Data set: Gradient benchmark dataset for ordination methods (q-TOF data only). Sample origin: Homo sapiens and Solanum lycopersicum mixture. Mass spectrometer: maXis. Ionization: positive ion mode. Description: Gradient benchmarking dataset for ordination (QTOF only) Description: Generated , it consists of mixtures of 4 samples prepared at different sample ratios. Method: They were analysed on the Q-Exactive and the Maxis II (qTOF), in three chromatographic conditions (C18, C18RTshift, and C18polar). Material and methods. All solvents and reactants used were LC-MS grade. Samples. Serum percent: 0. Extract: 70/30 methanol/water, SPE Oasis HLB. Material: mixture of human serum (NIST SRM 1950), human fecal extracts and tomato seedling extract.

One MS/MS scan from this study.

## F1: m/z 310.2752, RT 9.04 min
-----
* [96.0458,7]
* [109.0552,11]
* [110.0603,44] [C6H8NO+]
* [111.0675,5]
* [123.0668,6]
* [124.0797,11]
* [137.0956,4] [C9H13O+]
* [161.1375,4]
* [222.2241,4]
* [240.2743,6]
* [264.2683,24] [C18H34N+]
* [265.2710,8]
* [292.2639,100] [C19H34NO+]
* [293.2663,17]
-----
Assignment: Ion formula C19H36NO2+; adduct and structure open. Confidence 0.97.
